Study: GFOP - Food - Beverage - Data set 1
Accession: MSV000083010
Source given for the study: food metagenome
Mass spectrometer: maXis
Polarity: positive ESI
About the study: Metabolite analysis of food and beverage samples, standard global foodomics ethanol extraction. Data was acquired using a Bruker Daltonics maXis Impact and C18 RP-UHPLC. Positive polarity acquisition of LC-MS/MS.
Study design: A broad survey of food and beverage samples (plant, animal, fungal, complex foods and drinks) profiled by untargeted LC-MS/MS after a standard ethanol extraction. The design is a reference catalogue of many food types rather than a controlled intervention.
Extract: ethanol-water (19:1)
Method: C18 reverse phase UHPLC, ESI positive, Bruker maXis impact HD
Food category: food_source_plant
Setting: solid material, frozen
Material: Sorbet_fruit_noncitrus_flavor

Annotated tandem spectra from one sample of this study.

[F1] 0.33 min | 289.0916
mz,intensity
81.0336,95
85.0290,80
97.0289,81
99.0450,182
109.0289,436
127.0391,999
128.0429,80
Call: The ion is C12H17O8+.
Fragment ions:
81.0336 C5H5O+
85.0290 C4H5O2+
97.0289 C5H5O2+
99.0450 C5H7O2+
109.0289 C6H5O2+
127.0391 C6H7O3+

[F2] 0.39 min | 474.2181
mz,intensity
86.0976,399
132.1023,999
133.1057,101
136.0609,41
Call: No confident match or formula.

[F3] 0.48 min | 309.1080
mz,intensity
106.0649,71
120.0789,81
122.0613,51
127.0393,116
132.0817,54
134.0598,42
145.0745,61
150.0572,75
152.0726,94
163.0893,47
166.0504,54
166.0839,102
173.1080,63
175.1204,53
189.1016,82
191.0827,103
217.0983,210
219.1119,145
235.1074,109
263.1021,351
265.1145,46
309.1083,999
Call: C14H17N2O6+; most likely C14H16N2O6 as [M+H]+. No structure assigned. Class: Carboxylic acids and derivatives.
Candidates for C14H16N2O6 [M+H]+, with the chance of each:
Indicaxanthin, O=C([O-])C1=CC(=CC=[N+]2CCCC2C(=O)O)CC(C(=O)O)N1, p=48%
something else, p=52%
Fragment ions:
106.0649 C7H8N+
127.0393 C6H7O3+
132.0817 C9H10N+
134.0598 C8H8NO+
166.0504 C8H8NO3+
173.1080 C11H13N2+
189.1016 C11H13N2O+
217.0983 C12H13N2O2+ (C2H4O4 lost)
219.1119 C12H15N2O2+ (C2H2O4 lost)
235.1074 C12H15N2O3+ (C2H2O3 lost)
263.1021 C13H15N2O4+ (CH2O2 lost)
309.1083 C14H17N2O6+ precursor

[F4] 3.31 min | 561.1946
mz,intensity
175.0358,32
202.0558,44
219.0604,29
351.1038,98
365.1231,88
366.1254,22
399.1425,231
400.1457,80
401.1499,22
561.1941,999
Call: C26H34NaO12+; most likely C26H34O12 as [M+Na]+. No structure assigned. Class: Lignan glycosides.
Candidates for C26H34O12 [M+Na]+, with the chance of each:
Citrusin A, COc1cc(C=CCO)ccc1OC(CO)C(O)c1ccc(OC2OC(CO)C(O)C(O)C2O)c(OC)c1, p=45%
COc1cc(C(O)C(COC2OC(CO)C(O)C(O)C2O)Oc2ccc(C=CCO)cc2OC)ccc1O, p=4%
COc1ccc(C=CCO)cc1OC(CO)C(O)c1ccc(OC2OC(CO)C(O)C(O)C2O)c(OC)c1, p=3%
something else, p=48%
Fragment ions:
175.0358 C8H8NaO3+
351.1038 C15H20NaO8+
365.1231 C18H21O8+
399.1425 C20H24NaO7+
561.1941 C26H34NaO12+ precursor

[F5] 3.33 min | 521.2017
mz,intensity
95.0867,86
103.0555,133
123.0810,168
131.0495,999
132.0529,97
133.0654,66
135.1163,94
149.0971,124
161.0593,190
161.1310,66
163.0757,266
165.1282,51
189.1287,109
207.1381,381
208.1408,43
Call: The ion is C26H33O11+.
Candidates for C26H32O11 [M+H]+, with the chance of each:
Dehydrodiconiferyl alcohol 4-O-beta-D-glucopyranoside, COc1cc(C2Oc3c(OC)cc(C=CCO)cc3C2CO)ccc1OC1OC(CO)C(O)C(O)C1O, p=18%
something else, p=82%
Fragment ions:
123.0810 C8H11O+
131.0495 C9H7O+
133.0654 C9H9O+
135.1163 C10H15+
149.0971 C10H13O+
161.0593 C10H9O2+
163.0757 C10H11O2+
165.1282 C11H17O+
207.1381 C13H19O2+

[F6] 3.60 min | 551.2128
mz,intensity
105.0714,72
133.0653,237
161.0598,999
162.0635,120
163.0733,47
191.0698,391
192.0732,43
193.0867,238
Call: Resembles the [M+H-H2O]+ spectrum of a known compound (COc1ccc(C(OC2OC(CO)C(O)C(O)C2O)C(CO)Oc2ccc(C=CCO)cc2OC)cc1O, m/z 521.2017); the precursor differs by +CH2O. That gives C27H35O12+.
Fragment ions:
133.0653 C9H9O+
161.0598 C10H9O2+
191.0698 C11H11O3+
193.0867 C11H13O3+

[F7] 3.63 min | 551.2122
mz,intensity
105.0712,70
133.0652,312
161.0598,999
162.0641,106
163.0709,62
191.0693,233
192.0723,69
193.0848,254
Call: No annotation.

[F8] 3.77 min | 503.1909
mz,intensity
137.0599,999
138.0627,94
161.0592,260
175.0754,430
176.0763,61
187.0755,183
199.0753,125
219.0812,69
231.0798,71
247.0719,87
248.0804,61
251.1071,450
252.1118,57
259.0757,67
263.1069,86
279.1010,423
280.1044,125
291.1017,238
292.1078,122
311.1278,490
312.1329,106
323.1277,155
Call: Putatively Dehydrodiconiferyl alcohol 4-O-beta-D-glucopyranoside (C26H32O11, [M+H-H2O]+): COc1cc(C2Oc3c(OC)cc(C=CCO)cc3C2CO)ccc1OC1OC(CO)C(O)C(O)C1O Isomers are not excluded. Compound class: 2-arylbenzofuran flavonoids.
Fragment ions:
137.0599 C8H9O2+
161.0592 C10H9O2+
175.0754 C11H11O2+
187.0755 C12H11O2+
199.0753 C13H11O2+
219.0812 C16H11O+
231.0798 C17H11O+
251.1071 C17H15O2+
259.0757 C18H11O2+
263.1069 C18H15O2+
279.1010 C18H15O3+
291.1017 C19H15O3+
311.1278 C19H19O4+
323.1277 C20H19O4+

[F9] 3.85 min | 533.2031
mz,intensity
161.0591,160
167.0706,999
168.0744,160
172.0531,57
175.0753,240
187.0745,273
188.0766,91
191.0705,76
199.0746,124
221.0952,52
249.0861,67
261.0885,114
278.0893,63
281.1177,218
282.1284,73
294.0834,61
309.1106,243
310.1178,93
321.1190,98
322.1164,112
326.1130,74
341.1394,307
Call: The ion is C27H33O11+.
Fragment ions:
161.0591 C10H9O2+
167.0706 C9H11O3+
175.0753 C11H11O2+
187.0745 C12H11O2+
191.0705 C11H11O3+
199.0746 C13H11O2+
221.0952 C16H13O+
281.1177 C18H17O3+
321.1190 C13H21O9+
341.1394 C20H21O5+

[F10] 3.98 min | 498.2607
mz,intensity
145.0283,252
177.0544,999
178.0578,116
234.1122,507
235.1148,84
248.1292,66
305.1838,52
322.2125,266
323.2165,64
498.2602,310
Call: C27H35N3O6, seen as [M+H]+. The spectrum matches Di-feruloyl-spermidine, COc1cc(C=CC(=O)NCCCCNCCCNC(=O)C=Cc2ccc(O)c(OC)c2)ccc1O (MSI level 2). Belongs to Phenols.
Fragment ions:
145.0283 C9H5O2+
177.0544 C10H9O3+ feruloyl acylium
234.1122 C13H16NO3+
322.2125 C17H28N3O3+
498.2602 C27H36N3O6+ precursor

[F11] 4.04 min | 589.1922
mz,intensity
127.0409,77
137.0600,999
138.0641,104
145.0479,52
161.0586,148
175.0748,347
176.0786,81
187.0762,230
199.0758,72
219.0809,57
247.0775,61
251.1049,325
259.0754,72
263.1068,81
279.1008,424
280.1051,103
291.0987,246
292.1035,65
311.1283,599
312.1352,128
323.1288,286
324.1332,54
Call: The ion is C29H33O13+.
Fragment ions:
137.0600 C8H9O2+
175.0748 C11H11O2+
187.0762 C12H11O2+
199.0758 C13H11O2+
219.0809 C16H11O+
259.0754 C18H11O2+
263.1068 C18H15O2+
279.1008 C18H15O3+
311.1283 C19H19O4+
312.1352 C19H20O4+•
323.1288 C20H19O4+

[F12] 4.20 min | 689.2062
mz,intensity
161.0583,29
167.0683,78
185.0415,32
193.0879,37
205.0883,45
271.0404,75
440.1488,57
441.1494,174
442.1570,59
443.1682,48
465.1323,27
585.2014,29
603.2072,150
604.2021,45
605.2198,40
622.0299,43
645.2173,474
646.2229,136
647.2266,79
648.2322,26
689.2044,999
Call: C31H38NaO16+; most likely C31H38O16 as [M+Na]+. No structure assigned.
Fragment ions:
161.0583 C8H10NaO2+
167.0683 C7H12NaO3+
185.0415 C6H10NaO5+
605.2198 C28H38NaO13+ (C3O3 lost)
645.2173 C30H38NaO14+ (CO2 lost)
689.2044 C31H38NaO16+ precursor

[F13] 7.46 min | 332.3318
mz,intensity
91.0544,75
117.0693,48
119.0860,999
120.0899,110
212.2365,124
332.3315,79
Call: The ion is C23H42N+. Class: Benzene and substituted derivatives.
Fragment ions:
91.0544 C7H7+
117.0693 C9H9+
119.0860 C9H11+
212.2365 C14H30N+
332.3315 C23H42N+ precursor

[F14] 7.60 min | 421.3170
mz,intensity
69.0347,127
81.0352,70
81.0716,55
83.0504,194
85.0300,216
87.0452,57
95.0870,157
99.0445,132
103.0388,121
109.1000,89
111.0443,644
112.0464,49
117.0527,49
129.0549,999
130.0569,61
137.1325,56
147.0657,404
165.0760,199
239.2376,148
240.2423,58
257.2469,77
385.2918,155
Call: C22H45O7+; most likely C22H44O7 as [M+H]+. No structure assigned. Class: Fatty Acyls.
Candidates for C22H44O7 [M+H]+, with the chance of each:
2,3,4,5,6-pentahydroxyhexyl hexadecanoate, CCCCCCCCCCCCCCCC(=O)OCC(O)C(O)C(O)C(O)CO, p=20%
CCCCCCCCCCCCCCCC(=O)OC(C(O)CO)C(O)C(O)CO, p=10%
CCCCCCCCCCCCCCCC(=O)OC(CO)C(O)C(O)C(O)CO, p=5%
something else, p=65%
Fragment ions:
99.0445 C5H7O2+
103.0388 C4H7O3+
111.0443 C6H7O2+
129.0549 C6H9O3+
137.1325 C10H17+
147.0657 C6H11O4+
165.0760 C6H13O5+
239.2376 C16H31O+
257.2469 C16H33O2+

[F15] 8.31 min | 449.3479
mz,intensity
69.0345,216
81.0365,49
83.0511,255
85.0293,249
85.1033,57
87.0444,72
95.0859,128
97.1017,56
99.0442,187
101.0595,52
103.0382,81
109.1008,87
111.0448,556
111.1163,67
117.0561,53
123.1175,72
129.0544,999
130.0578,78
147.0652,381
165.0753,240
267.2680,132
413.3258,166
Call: C24H49O7+; most likely C24H48O7 as [M+H]+. No structure assigned. Class: Fatty Acyls.
Candidates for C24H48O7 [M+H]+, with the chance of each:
[(2S,3R,4R,5R)-2,3,4,5,6-pentahydroxyhexyl] octadecanoate, CCCCCCCCCCCCCCCCCC(=O)OCC(O)C(O)C(O)C(O)CO, p=18%
CCCCCCCCCCCCCCCCCC(=O)OC(C(O)CO)C(O)C(O)CO, p=4%
something else, p=78%
Fragment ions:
69.0345 C4H5O+
85.0293 C4H5O2+
87.0444 C4H7O2+
95.0859 C7H11+
97.1017 C7H13+
99.0442 C5H7O2+
101.0595 C5H9O2+
103.0382 C4H7O3+
109.1008 C8H13+
111.0448 C6H7O2+
111.1163 C8H15+
123.1175 C9H15+
129.0544 C6H9O3+
147.0652 C6H11O4+
165.0753 C6H13O5+
267.2680 C18H35O+
413.3258 C24H45O5+ (2 H2O lost)

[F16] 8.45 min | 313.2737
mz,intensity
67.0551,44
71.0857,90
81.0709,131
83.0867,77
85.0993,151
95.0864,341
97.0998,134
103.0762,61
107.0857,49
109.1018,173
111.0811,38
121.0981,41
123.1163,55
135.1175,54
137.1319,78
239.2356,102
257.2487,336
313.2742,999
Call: The ion is C19H37O3+.
Fragment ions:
67.0551 C5H7+
71.0857 C5H11+
81.0709 C6H9+
95.0864 C7H11+
103.0762 C5H11O2+
107.0857 C8H11+
109.1018 C8H13+
111.0811 C7H11O+
123.1163 C9H15+
135.1175 C10H15+
137.1319 C10H17+
257.2487 C16H33O2+ (C3H4O lost)
313.2742 C19H37O3+ precursor

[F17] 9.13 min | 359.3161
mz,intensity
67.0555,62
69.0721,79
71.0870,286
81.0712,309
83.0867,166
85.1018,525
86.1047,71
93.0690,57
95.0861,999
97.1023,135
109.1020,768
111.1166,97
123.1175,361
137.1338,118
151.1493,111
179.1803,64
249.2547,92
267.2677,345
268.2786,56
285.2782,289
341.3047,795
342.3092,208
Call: C21H42O4, [M+H]+: MG 18:0 or an isomer (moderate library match). The spectrum gives chain length, not branching or attachment site. Class: monoacylglycerol.
Fragment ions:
85.1018 C6H13+
95.0861 C7H11+
109.1020 C8H13+
111.1166 C8H15+
123.1175 C9H15+
179.1803 C13H23+
267.2677 C18H35O+ (C3H8O3 lost)
285.2782 C18H37O2+ (C3H6O2 lost)
341.3047 C21H41O3+ (H2O lost)

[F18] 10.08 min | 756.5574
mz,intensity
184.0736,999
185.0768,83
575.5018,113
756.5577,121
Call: Fragments are those of a phosphatidylcholine. Mass fits PC 34:3, C42H78NO8P, as [M+H]+.
Fragment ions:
184.0736 C5H15NO4P+
575.5018 C37H67O4+
756.5577 C42H79NO8P+ precursor

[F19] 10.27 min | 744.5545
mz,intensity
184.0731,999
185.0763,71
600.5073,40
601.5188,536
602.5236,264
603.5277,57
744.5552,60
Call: The ion is C41H79NO8P+. Class: Glycerophospholipids.
Fragment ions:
184.0731 C5H15NO4P+
601.5188 C39H69O4+
744.5552 C41H79NO8P+ precursor
